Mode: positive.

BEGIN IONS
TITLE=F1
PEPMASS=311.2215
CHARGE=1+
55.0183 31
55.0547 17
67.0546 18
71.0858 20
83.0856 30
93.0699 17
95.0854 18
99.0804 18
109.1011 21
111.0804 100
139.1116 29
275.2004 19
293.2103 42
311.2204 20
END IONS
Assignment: Composition C18H31O4+; not identified further. It comes off at 4.8 min.
Peak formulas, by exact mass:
  55.0183 C3H3O+
  55.0547 C4H7+
  67.0546 C5H7+
  71.0858 C5H11+
  83.0856 C6H11+
  93.0699 C7H9+
  95.0854 C7H11+
  99.0804 C6H11O+
  109.1011 C8H13+
  111.0804 C7H11O+
  139.1116 C9H15O+
  275.2004 C18H27O2+
  293.2103 C18H29O3+
  311.2204 C18H31O4+ (precursor)

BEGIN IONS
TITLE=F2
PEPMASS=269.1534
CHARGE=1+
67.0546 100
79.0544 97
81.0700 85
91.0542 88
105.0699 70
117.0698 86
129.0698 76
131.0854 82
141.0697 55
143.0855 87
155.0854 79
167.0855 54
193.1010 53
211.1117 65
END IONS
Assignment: Composition C18H21O2+; not identified further. It comes off at 4.8 min.
Peak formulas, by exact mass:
  67.0546 C5H7+
  79.0544 C6H7+
  81.0700 C6H9+
  91.0542 C7H7+
  105.0699 C8H9+
  117.0698 C9H9+
  129.0698 C10H9+
  131.0854 C10H11+
  141.0697 C11H9+
  143.0855 C11H11+
  155.0854 C12H11+
  167.0855 C13H11+
  193.1010 C15H13+
  211.1117 C15H15O+

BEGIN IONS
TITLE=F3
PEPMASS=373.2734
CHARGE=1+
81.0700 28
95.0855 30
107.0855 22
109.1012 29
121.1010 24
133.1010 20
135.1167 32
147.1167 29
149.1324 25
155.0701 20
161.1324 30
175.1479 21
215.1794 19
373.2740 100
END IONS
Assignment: Composition C24H37O3+; not identified further. It comes off at 4.9 min.
Peak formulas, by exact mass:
  81.0700 C6H9+
  95.0855 C7H11+
  107.0855 C8H11+
  109.1012 C8H13+
  147.1167 C11H15+
  149.1324 C11H17+
  155.0701 C8H11O3+
  161.1324 C12H17+
  175.1479 C13H19+
  215.1794 C16H23+
  373.2740 C24H37O3+ (precursor)

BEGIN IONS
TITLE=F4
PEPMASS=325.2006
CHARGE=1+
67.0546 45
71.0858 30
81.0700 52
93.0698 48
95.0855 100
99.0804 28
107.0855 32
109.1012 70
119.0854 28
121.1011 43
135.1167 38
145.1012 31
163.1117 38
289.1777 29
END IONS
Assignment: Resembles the [M+H-H2O]+ spectrum of FA 18:3;O2 (m/z 293.2111); the precursor differs by +O2. Ion formula C18H29O5+. The formula is firmer than the structure. It comes off at 4.9 min.
Peak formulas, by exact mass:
  67.0546 C5H7+
  81.0700 C6H9+
  93.0698 C7H9+
  95.0855 C7H11+
  107.0855 C8H11+
  109.1012 C8H13+
  119.0854 C9H11+
  145.1012 C11H13+
  163.1117 C11H15O+

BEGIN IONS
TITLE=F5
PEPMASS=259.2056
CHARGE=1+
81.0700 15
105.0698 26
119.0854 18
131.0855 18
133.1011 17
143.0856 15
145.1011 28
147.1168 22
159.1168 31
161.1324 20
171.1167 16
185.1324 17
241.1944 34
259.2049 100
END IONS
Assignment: Composition C18H27O+; not identified further. It comes off at 4.9 min.
Peak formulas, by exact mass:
  81.0700 C6H9+
  105.0698 C8H9+
  119.0854 C9H11+
  131.0855 C10H11+
  143.0856 C11H11+
  145.1011 C11H13+
  147.1168 C11H15+
  159.1168 C12H15+
  161.1324 C12H17+
  171.1167 C13H15+
  185.1324 C14H17+
  241.1944 C18H25+
  259.2049 C18H27O+ (precursor)

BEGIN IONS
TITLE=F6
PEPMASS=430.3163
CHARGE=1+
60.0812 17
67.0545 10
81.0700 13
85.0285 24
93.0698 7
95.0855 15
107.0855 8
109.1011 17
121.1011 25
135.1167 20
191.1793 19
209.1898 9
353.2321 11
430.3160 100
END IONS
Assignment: CAR 16:1;O2, C23H43NO6, [M+H]+; acylcarnitine by its class-specific fragments. It comes off at 4.9 min.
Peak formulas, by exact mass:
  60.0812 C3H10N+
  67.0545 C5H7+
  81.0700 C6H9+
  85.0285 C4H5O2+
  93.0698 C7H9+
  95.0855 C7H11+
  107.0855 C8H11+
  109.1011 C8H13+
  191.1793 C14H23+
  209.1898 C14H25O+
  353.2321 C20H33O5+
  430.3160 C23H44NO6+ (precursor)

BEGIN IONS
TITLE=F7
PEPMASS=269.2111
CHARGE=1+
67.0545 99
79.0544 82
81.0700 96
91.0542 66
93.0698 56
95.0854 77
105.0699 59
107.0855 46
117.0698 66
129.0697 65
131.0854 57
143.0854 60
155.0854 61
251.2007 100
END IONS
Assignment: Composition C16H29O3+; not identified further. It comes off at 4.9 min.
Peak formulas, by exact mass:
  67.0545 C5H7+
  79.0544 C6H7+
  81.0700 C6H9+
  91.0542 C7H7+
  93.0698 C7H9+
  95.0854 C7H11+
  105.0699 C8H9+
  107.0855 C8H11+
  117.0698 C9H9+
  129.0697 C10H9+
  131.0854 C10H11+
  143.0854 C11H11+
  251.2007 C16H27O2+

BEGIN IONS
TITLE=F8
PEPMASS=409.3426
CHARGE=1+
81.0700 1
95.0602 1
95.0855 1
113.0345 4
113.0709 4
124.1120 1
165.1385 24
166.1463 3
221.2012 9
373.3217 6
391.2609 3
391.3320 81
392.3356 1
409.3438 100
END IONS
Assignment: Composition C24H45N2O3+; not identified further. It comes off at 4.9 min.
Peak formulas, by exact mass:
  113.0345 C4H5N2O2+
  113.0709 C5H9N2O+
  165.1385 C10H17N2+
  221.2012 C14H25N2+
  373.3217 C24H41N2O+
  391.3320 C24H43N2O2+
  409.3438 C24H45N2O3+ (precursor)

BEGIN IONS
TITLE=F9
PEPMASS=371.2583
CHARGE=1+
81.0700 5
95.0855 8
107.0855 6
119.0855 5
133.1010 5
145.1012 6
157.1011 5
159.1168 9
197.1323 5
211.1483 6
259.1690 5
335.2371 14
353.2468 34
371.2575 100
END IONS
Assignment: Composition C24H35O3+; not identified further. It comes off at 4.9 min.
Peak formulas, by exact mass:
  81.0700 C6H9+
  95.0855 C7H11+
  107.0855 C8H11+
  119.0855 C9H11+
  145.1012 C11H13+
  157.1011 C12H13+
  159.1168 C12H15+
  197.1323 C15H17+
  211.1483 C16H19+
  259.1690 C17H23O2+
  335.2371 C24H31O+
  353.2468 C24H33O2+
  371.2575 C24H35O3+ (precursor)

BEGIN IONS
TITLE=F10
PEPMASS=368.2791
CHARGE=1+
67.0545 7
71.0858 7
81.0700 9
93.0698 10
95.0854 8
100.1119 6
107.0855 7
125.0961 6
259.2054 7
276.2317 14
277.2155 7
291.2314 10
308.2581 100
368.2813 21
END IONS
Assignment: Composition C21H38NO4+; not identified further. It comes off at 4.9 min.
Peak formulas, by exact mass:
  67.0545 C5H7+
  71.0858 C5H11+
  81.0700 C6H9+
  93.0698 C7H9+
  95.0854 C7H11+
  100.1119 C6H14N+
  107.0855 C8H11+
  125.0961 C8H13O+
  259.2054 C18H27O+
  276.2317 C18H30NO+
  277.2155 C18H29O2+
  291.2314 C19H31O2+
  308.2581 C19H34NO2+
  368.2813 C21H38NO4+ (precursor)

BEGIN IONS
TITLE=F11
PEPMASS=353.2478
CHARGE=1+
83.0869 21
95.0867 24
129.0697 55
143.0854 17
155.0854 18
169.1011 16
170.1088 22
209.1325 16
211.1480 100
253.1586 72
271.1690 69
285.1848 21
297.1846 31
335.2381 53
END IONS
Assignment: Composition C24H33O2+; not identified further. Likely class: Steroids and steroid derivatives. It comes off at 5.0 min.
Peak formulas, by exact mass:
  129.0697 C10H9+
  143.0854 C11H11+
  155.0854 C12H11+
  169.1011 C13H13+
  170.1088 C13H14+•
  209.1325 C16H17+
  211.1480 C16H19+
  253.1586 C18H21O+
  271.1690 C18H23O2+
  285.1848 C19H25O2+
  297.1846 C20H25O2+

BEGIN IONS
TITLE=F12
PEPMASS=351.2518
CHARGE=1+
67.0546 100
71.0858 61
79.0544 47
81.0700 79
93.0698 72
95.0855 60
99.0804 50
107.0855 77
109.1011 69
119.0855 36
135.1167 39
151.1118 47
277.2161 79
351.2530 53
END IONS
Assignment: Tentative composition C21H35O4+. It comes off at 5.0 min.
Peak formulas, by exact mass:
  67.0546 C5H7+
  71.0858 C5H11+
  79.0544 C6H7+
  81.0700 C6H9+
  93.0698 C7H9+
  95.0855 C7H11+
  99.0804 C6H11O+
  107.0855 C8H11+
  109.1011 C8H13+
  119.0855 C9H11+
  151.1118 C10H15O+
  277.2161 C18H29O2+
  351.2530 C21H35O4+ (precursor)

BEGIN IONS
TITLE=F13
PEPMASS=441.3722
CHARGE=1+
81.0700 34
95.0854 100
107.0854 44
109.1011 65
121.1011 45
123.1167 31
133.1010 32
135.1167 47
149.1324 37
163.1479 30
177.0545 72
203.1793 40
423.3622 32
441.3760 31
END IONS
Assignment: Composition C30H49O2+; not identified further. It comes off at 5.0 min.
Peak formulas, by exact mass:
  81.0700 C6H9+
  95.0854 C7H11+
  107.0854 C8H11+
  109.1011 C8H13+
  123.1167 C9H15+
  149.1324 C11H17+
  163.1479 C12H19+
  203.1793 C15H23+
  423.3622 C30H47O+
  441.3760 C30H49O2+ (precursor)

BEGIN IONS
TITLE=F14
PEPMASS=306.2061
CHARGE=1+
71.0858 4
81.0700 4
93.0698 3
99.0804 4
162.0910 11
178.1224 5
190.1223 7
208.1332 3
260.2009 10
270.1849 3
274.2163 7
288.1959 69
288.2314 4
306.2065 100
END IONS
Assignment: Composition C18H28NO3+; not identified further. It comes off at 5.0 min.
Peak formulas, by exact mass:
  71.0858 C5H11+
  81.0700 C6H9+
  93.0698 C7H9+
  99.0804 C6H11O+
  162.0910 C10H12NO+
  178.1224 C11H16NO+
  190.1223 C12H16NO+
  208.1332 C12H18NO2+
  260.2009 C17H26NO+
  270.1849 C18H24NO+
  288.1959 C18H26NO2+
  306.2065 C18H28NO3+ (precursor)
Ranked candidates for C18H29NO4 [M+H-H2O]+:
  CCCCCC(O)C=Cc1ocnc1CCCCCCC(=O)O, p=0.30
  not listed, p=0.70

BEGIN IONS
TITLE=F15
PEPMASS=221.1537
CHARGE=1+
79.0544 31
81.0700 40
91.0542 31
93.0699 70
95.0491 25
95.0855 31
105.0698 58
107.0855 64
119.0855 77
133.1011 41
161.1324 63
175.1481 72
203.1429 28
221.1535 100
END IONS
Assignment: Composition C14H21O2+; not identified further. It comes off at 5.0 min.
Peak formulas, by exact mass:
  79.0544 C6H7+
  81.0700 C6H9+
  91.0542 C7H7+
  93.0699 C7H9+
  95.0491 C6H7O+
  95.0855 C7H11+
  105.0698 C8H9+
  107.0855 C8H11+
  119.0855 C9H11+
  161.1324 C12H17+
  175.1481 C13H19+
  203.1429 C14H19O+
  221.1535 C14H21O2+ (precursor)

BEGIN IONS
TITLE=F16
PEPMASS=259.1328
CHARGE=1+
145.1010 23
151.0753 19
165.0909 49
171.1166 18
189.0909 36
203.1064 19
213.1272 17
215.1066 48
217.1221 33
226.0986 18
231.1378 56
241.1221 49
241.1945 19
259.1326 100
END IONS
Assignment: Composition C16H19O3+; not identified further. It comes off at 5.1 min.
Peak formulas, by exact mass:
  145.1010 C11H13+
  151.0753 C9H11O2+
  165.0909 C10H13O2+
  171.1166 C13H15+
  189.0909 C12H13O2+
  203.1064 C13H15O2+
  213.1272 C15H17O+
  215.1066 C14H15O2+
  217.1221 C14H17O2+
  226.0986 C15H14O2+•
  231.1378 C15H19O2+
  241.1221 C16H17O2+
  259.1326 C16H19O3+ (precursor)

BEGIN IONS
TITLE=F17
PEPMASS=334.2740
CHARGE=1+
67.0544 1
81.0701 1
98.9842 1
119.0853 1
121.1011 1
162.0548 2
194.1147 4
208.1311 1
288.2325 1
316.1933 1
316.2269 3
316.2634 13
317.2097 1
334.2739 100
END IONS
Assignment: Composition C21H36NO2+; not identified further. It comes off at 5.1 min.
Peak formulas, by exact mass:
  67.0544 C5H7+
  81.0701 C6H9+
  119.0853 C9H11+
  288.2325 C19H30NO+
  316.2634 C21H34NO+
  334.2739 C21H36NO2+ (precursor)
Ranked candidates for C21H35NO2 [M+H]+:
  CC1CC2N(C)C(=O)CCC2(C)C2CCC3(C)CC(C)(O)CC3C12, p=0.10
  CC1CC2N(C)C(=O)CCC2(C)C2CCC3(C)C(O)CC(C)C3C12, p=0.08
  CC(O)C1CCC2C3CCC4N(C)C(=O)CCC4(C)C3CCC12C, p=0.07
  not listed, p=0.75

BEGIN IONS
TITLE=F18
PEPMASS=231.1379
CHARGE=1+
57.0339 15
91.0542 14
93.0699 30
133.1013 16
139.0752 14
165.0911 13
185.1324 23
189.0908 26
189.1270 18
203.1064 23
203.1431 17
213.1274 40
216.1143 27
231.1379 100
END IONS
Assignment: Composition C15H19O2+; not identified further. It comes off at 5.1 min.
Peak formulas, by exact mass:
  57.0339 C3H5O+
  91.0542 C7H7+
  93.0699 C7H9+
  139.0752 C8H11O2+
  165.0911 C10H13O2+
  185.1324 C14H17+
  189.0908 C12H13O2+
  189.1270 C13H17O+
  203.1064 C13H15O2+
  203.1431 C14H19O+
  213.1274 C15H17O+
  216.1143 C14H16O2+•
  231.1379 C15H19O2+ (precursor)

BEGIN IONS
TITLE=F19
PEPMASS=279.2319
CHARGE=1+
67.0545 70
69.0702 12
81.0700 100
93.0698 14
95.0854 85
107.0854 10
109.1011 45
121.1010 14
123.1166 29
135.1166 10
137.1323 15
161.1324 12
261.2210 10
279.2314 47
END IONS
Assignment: Composition C18H31O2+; not identified further. It comes off at 5.1 min.
Peak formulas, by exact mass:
  67.0545 C5H7+
  69.0702 C5H9+
  81.0700 C6H9+
  93.0698 C7H9+
  95.0854 C7H11+
  107.0854 C8H11+
  109.1011 C8H13+
  123.1166 C9H15+
  137.1323 C10H17+
  161.1324 C12H17+
  261.2210 C18H29O+
  279.2314 C18H31O2+ (precursor)

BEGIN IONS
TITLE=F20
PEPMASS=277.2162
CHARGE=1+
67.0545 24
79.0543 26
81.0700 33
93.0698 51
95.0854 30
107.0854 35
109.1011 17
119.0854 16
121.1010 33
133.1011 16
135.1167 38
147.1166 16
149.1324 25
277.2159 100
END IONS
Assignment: Composition C18H29O2+; not identified further. It comes off at 5.1 min.
Peak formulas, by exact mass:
  67.0545 C5H7+
  79.0543 C6H7+
  81.0700 C6H9+
  93.0698 C7H9+
  95.0854 C7H11+
  107.0854 C8H11+
  109.1011 C8H13+
  119.0854 C9H11+
  147.1166 C11H15+
  149.1324 C11H17+
  277.2159 C18H29O2+ (precursor)

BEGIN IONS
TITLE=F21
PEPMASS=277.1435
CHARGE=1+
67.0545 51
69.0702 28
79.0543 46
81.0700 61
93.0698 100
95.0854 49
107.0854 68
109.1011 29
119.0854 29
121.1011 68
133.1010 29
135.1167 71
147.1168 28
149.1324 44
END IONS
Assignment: Tentative composition C16H21O4+. It comes off at 5.1 min.
Peak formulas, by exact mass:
  67.0545 C5H7+
  69.0702 C5H9+
  79.0543 C6H7+
  81.0700 C6H9+
  93.0698 C7H9+
  95.0854 C7H11+
  107.0854 C8H11+
  109.1011 C8H13+
  119.0854 C9H11+
  147.1168 C11H15+
  149.1324 C11H17+

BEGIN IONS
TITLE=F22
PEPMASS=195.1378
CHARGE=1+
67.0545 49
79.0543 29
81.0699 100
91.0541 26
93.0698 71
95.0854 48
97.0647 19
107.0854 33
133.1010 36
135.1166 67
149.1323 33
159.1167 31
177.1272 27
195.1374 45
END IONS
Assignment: Composition C12H19O2+; not identified further. It comes off at 5.1 min.
Peak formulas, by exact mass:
  67.0545 C5H7+
  79.0543 C6H7+
  81.0699 C6H9+
  91.0541 C7H7+
  93.0698 C7H9+
  95.0854 C7H11+
  97.0647 C6H9O+
  107.0854 C8H11+
  149.1323 C11H17+
  159.1167 C12H15+
  177.1272 C12H17O+
  195.1374 C12H19O2+ (precursor)

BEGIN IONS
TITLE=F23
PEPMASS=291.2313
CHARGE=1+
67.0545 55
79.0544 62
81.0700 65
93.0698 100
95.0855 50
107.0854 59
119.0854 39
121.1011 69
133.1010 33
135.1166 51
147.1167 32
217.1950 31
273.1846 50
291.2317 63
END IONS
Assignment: Composition C19H31O2+; not identified further. It comes off at 5.1 min.
Peak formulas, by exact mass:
  67.0545 C5H7+
  79.0544 C6H7+
  81.0700 C6H9+
  93.0698 C7H9+
  95.0855 C7H11+
  107.0854 C8H11+
  119.0854 C9H11+
  147.1167 C11H15+
  217.1950 C16H25+
  291.2317 C19H31O2+ (precursor)

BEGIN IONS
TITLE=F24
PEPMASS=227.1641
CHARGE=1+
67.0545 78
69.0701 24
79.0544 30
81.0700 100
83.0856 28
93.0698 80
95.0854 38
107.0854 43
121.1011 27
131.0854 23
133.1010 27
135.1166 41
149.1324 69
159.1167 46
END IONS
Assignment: Ion C13H23O3+, likely [M+H]+ of C13H22O3; structure open. Likely class: Fatty Acyls. It comes off at 5.1 min.
Peak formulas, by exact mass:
  67.0545 C5H7+
  69.0701 C5H9+
  79.0544 C6H7+
  81.0700 C6H9+
  83.0856 C6H11+
  93.0698 C7H9+
  95.0854 C7H11+
  107.0854 C8H11+
  131.0854 C10H11+
  149.1324 C11H17+
  159.1167 C12H15+

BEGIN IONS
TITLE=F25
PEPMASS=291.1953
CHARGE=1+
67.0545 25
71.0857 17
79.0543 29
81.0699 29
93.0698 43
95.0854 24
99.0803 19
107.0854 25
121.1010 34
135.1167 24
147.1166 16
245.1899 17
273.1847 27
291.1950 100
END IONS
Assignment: Level 3: related to FA 18:4, with +O -H2 (+13.9793 Da). Formula C18H26O3, [M+H]+. Most simply CH2 oxidized to a carbonyl, position undetermined. The link is tentative. It comes off at 5.1 min.
Peak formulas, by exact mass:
  67.0545 C5H7+
  71.0857 C5H11+
  79.0543 C6H7+
  81.0699 C6H9+
  93.0698 C7H9+
  95.0854 C7H11+
  99.0803 C6H11O+
  107.0854 C8H11+
  147.1166 C11H15+
  273.1847 C18H25O2+
  291.1950 C18H27O3+ (precursor)

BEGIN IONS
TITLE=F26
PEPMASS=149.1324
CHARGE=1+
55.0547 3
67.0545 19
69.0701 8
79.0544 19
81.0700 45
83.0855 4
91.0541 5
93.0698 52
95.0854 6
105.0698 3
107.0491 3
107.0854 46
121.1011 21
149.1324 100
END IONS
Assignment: Composition C11H17+; not identified further. It comes off at 5.1 min.
Peak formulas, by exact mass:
  55.0547 C4H7+
  67.0545 C5H7+
  69.0701 C5H9+
  79.0544 C6H7+
  81.0700 C6H9+
  83.0855 C6H11+
  91.0541 C7H7+
  93.0698 C7H9+
  95.0854 C7H11+
  105.0698 C8H9+
  107.0854 C8H11+
  149.1324 C11H17+ (precursor)

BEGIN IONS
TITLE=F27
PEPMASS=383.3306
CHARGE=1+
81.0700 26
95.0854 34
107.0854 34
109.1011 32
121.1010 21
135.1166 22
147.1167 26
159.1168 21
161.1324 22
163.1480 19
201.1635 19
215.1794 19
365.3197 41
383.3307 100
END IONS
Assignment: Composition C27H43O+; not identified further. Likely class: Steroids and steroid derivatives. Possibly formed in the source. It comes off at 5.1 min.
Peak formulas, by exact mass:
  81.0700 C6H9+
  95.0854 C7H11+
  107.0854 C8H11+
  109.1011 C8H13+
  147.1167 C11H15+
  159.1168 C12H15+
  161.1324 C12H17+
  163.1480 C12H19+
  201.1635 C15H21+
  215.1794 C16H23+
  365.3197 C27H41+
  383.3307 C27H43O+ (precursor)

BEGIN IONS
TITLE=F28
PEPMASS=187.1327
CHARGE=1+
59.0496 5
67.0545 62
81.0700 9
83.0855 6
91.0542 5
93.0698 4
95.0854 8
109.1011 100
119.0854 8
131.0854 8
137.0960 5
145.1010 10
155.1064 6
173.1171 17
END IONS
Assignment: Ion C10H19O3+, likely [M+H]+ of C10H18O3; structure open. It comes off at 5.1 min.
Peak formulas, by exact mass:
  59.0496 C3H7O+
  67.0545 C5H7+
  81.0700 C6H9+
  83.0855 C6H11+
  91.0542 C7H7+
  95.0854 C7H11+
  109.1011 C8H13+
  119.0854 C9H11+
  137.0960 C9H13O+
  155.1064 C9H15O2+
  173.1171 C9H17O3+
Ranked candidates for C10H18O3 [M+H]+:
  Methyl 9-oxononanoate, COC(=O)CCCCCCCC=O, p=0.18
  not listed, p=0.82

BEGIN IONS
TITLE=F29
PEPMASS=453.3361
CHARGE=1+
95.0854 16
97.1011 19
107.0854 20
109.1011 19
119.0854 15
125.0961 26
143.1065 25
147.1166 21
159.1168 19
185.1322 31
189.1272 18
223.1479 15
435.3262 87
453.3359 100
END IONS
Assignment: Composition C30H45O3+; not identified further. It comes off at 5.2 min.
Peak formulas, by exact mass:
  95.0854 C7H11+
  97.1011 C7H13+
  107.0854 C8H11+
  109.1011 C8H13+
  119.0854 C9H11+
  125.0961 C8H13O+
  143.1065 C8H15O2+
  147.1166 C11H15+
  159.1168 C12H15+
  185.1322 C14H17+
  189.1272 C13H17O+
  223.1479 C17H19+
  435.3262 C30H43O2+
  453.3359 C30H45O3+ (precursor)

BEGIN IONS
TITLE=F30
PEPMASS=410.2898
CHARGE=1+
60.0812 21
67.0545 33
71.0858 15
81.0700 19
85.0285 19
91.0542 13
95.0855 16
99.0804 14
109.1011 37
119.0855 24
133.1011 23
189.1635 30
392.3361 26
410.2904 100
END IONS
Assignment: Level 3: CAR 16:3;O | C23H39NO5 | [M+H]+. It comes off at 5.2 min.
Peak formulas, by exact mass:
  60.0812 C3H10N+
  67.0545 C5H7+
  71.0858 C5H11+
  81.0700 C6H9+
  85.0285 C4H5O2+
  91.0542 C7H7+
  95.0855 C7H11+
  99.0804 C6H11O+
  109.1011 C8H13+
  119.0855 C9H11+
  189.1635 C14H21+
  410.2904 C23H40NO5+ (precursor)

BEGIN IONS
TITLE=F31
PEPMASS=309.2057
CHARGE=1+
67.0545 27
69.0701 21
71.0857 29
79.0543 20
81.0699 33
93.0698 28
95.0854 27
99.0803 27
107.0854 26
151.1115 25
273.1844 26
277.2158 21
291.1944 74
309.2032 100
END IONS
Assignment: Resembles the [M+H-H2O]+ spectrum of FA 18:3;O2 (m/z 293.2111); the precursor differs by +O. Ion formula C18H29O4+. Probably an extra oxygen (hydroxylated or oxidized form); the site is not known. The scaffold is a hypothesis. It comes off at 5.2 min.
Peak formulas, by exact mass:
  67.0545 C5H7+
  69.0701 C5H9+
  79.0543 C6H7+
  81.0699 C6H9+
  93.0698 C7H9+
  95.0854 C7H11+
  99.0803 C6H11O+
  107.0854 C8H11+
  151.1115 C10H15O+
  291.1944 C18H27O3+
  309.2032 C18H29O4+ (precursor)

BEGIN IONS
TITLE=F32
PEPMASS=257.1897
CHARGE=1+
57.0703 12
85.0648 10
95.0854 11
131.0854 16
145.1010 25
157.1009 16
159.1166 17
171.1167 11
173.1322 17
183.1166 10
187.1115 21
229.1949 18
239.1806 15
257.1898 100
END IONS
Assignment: Composition C18H25O+; not identified further. It comes off at 5.2 min.
Peak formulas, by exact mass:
  57.0703 C4H9+
  85.0648 C5H9O+
  95.0854 C7H11+
  131.0854 C10H11+
  145.1010 C11H13+
  157.1009 C12H13+
  159.1166 C12H15+
  171.1167 C13H15+
  173.1322 C13H17+
  183.1166 C14H15+
  187.1115 C13H15O+
  229.1949 C17H25+
  257.1898 C18H25O+ (precursor)

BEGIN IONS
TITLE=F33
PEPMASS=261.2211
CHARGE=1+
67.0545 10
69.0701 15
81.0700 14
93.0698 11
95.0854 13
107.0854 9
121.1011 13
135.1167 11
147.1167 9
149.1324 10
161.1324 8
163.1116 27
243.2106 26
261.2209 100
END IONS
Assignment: Composition C18H29O+; not identified further. It comes off at 5.3 min.
Peak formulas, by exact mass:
  67.0545 C5H7+
  69.0701 C5H9+
  81.0700 C6H9+
  93.0698 C7H9+
  95.0854 C7H11+
  107.0854 C8H11+
  147.1167 C11H15+
  149.1324 C11H17+
  161.1324 C12H17+
  163.1116 C11H15O+
  243.2106 C18H27+
  261.2209 C18H29O+ (precursor)

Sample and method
Source given for the study: environmental samples
Acquired on: Q Exactive
Sample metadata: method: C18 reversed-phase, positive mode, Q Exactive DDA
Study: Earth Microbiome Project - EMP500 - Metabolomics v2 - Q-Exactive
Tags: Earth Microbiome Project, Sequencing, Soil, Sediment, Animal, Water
